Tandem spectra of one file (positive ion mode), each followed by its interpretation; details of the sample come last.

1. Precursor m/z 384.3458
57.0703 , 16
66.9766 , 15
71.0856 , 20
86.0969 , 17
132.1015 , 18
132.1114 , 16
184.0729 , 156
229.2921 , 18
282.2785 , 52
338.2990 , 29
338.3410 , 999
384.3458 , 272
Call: Composition C23H46NO3+; not identified further. tR 921 s.

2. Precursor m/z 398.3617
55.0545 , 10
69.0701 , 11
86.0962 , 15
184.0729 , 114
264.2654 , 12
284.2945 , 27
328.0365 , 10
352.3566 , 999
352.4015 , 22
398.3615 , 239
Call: Likely formula C24H47NO3 ([M+H]+, ion C24H48NO3+). tR 974 s.
Chance of each structure for C24H47NO3 [M+H]+: 17% 3-methyl-2-(octadecanoylamino)pentanoic acid, CCCCCCCCCCCCCCCCCC(=O)NC(C(=O)O)C(C)CC; 4% 4-methyl-2-(octadecanoylamino)pentanoic acid, CCCCCCCCCCCCCCCCCC(=O)NC(CC(C)C)C(=O)O; 79% not listed

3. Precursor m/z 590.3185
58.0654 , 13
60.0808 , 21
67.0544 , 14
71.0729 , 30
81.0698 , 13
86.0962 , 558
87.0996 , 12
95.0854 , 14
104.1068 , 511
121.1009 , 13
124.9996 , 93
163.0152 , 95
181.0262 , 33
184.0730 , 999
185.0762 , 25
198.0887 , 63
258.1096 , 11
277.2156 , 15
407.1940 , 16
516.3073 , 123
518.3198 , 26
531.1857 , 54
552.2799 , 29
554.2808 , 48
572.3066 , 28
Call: Composition C30H50NNaO7P+; not identified further. tR 815 s.

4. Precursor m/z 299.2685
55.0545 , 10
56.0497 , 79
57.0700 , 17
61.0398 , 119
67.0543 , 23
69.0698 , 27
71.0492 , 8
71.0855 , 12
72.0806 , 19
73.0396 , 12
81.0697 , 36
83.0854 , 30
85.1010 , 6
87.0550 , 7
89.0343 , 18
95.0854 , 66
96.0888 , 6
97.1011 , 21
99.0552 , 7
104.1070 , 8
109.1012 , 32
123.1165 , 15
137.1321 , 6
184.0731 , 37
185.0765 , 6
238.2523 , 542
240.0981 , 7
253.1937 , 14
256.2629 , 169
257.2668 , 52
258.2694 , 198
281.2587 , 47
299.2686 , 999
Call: Composition C17H35N2O2+; not identified further. tR 820 s.

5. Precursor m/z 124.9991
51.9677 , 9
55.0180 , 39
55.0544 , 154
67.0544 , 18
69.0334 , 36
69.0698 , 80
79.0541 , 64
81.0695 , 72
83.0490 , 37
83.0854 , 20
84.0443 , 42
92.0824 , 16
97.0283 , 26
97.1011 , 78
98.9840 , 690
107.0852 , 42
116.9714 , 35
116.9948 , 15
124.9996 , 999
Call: Composition C2H6O4P+; not identified further. Possibly formed in the source. tR 813 s.

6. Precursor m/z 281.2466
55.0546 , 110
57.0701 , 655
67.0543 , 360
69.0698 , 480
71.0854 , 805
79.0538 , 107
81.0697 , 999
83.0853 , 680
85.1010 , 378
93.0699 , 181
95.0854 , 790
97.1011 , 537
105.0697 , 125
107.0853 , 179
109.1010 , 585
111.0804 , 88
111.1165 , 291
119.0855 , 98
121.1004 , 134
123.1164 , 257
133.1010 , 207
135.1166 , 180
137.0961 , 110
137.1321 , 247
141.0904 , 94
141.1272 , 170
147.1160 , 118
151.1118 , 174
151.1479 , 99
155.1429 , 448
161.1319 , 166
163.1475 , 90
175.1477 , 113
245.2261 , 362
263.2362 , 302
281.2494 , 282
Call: Peaks explained: 95.0854 C7H11+, 83.0853 C6H11+, 81.0697 C6H9+, 71.0854 C5H11+. Composition C18H33O2+; not identified further. Class: Fatty Acyls. tR 913 s.

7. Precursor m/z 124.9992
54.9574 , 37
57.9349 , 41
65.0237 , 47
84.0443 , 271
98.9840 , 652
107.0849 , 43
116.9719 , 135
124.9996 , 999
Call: Composition C2H6O4P+; not identified further. Possibly formed in the source. tR 1060 s.

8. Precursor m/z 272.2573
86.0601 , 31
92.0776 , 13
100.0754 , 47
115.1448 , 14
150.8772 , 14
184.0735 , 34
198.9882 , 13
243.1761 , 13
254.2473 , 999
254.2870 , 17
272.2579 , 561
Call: Fragment formulas: 254.2473 C16H32NO+, 100.0754 C5H10NO+. Likely formula C16H33NO2 ([M+H]+, ion C16H34NO2+). tR 806 s.
Chance of each structure for C16H33NO2 [M+H]+: 11% CCCCCCCCCCCCN1CCOC(O)C1 (in silico); 89% not listed

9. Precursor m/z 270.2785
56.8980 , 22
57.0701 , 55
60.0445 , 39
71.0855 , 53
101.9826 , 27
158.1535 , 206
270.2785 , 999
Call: Likely formula C17H35NO ([M+H]+, ion C17H36NO+). tR 966 s.
Chance of each structure for C17H35NO [M+H]+: 28% N,N-bis(2-ethylhexyl)formamide, CCCCC(CC)CN(C=O)CC(CC)CCCC; 6% N,N-dioctylformamide, CCCCCCCCN(C=O)CCCCCCCC; 4% N-octylnonanamide, CCCCCCCCNC(=O)CCCCCCCC; 62% not listed

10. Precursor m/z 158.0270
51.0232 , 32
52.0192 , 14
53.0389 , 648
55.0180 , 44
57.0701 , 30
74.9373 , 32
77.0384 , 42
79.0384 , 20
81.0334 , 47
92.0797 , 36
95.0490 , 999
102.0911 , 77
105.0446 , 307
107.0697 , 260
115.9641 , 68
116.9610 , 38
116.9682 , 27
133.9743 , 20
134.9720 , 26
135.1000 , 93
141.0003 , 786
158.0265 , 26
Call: Peaks explained: 141.0003 C6H5O2S+, 95.0490 C6H7O+, 53.0389 C4H5+. Composition C6H8NO2S+; not identified further. Class: Benzene and substituted derivatives. tR 825 s.

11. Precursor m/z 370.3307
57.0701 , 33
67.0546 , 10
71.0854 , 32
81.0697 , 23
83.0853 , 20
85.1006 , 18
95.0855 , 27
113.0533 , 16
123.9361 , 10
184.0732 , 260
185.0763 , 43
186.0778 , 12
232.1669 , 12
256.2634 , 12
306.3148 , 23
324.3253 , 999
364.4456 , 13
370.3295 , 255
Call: Likely formula C22H43NO3 ([M+H]+, ion C22H44NO3+). tR 916 s.

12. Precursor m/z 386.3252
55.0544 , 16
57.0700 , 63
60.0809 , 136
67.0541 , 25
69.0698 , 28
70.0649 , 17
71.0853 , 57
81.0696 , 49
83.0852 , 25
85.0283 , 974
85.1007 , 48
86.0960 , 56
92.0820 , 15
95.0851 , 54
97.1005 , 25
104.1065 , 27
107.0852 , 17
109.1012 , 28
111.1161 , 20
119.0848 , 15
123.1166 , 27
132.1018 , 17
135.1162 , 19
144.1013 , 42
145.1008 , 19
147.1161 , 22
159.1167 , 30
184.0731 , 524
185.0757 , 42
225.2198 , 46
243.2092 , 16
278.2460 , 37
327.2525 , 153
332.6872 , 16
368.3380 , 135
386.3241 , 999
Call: Peaks explained: 327.2525 C19H35O4+, 85.0283 C4H5O2+, 60.0809 C3H10N+, 57.0700 C4H9+. Lipid: CAR 15:0 (C22H43NO4, [M+H]+). tR 821 s.

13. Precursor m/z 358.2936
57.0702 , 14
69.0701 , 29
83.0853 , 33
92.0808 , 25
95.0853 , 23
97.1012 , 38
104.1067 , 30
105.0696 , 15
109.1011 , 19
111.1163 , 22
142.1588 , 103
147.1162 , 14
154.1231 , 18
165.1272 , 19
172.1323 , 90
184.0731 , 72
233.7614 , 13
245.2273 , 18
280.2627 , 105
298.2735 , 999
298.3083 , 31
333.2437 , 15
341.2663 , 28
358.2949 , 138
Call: Fragments: 298.2735 C18H36NO2+, 280.2627 C18H34NO+, 172.1323 C9H18NO2+, 142.1588 C9H20N+. Composition C20H40NO4+; not identified further. tR 798 s.

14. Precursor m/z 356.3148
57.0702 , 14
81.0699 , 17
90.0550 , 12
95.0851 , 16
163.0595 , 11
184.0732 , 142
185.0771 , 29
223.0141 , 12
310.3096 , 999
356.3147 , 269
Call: Composition C21H42NO3+; not identified further. tR 919 s.

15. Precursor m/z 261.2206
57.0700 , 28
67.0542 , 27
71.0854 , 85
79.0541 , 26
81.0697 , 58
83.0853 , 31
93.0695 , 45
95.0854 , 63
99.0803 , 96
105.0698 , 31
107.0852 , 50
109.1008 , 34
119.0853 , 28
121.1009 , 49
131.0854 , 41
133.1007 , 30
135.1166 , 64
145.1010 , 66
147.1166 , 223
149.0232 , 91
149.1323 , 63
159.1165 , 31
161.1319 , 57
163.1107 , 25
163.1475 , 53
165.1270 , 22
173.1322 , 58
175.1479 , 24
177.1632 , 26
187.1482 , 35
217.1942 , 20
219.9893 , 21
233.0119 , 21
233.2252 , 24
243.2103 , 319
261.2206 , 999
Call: Composition C18H29O+; not identified further. Class: Fatty Acyls. tR 813 s.

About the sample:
Source: Homo sapiens
Preparation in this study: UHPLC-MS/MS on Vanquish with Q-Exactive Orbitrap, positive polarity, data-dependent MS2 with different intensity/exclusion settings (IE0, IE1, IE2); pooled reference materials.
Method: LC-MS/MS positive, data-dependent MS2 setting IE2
Material: serum
Project: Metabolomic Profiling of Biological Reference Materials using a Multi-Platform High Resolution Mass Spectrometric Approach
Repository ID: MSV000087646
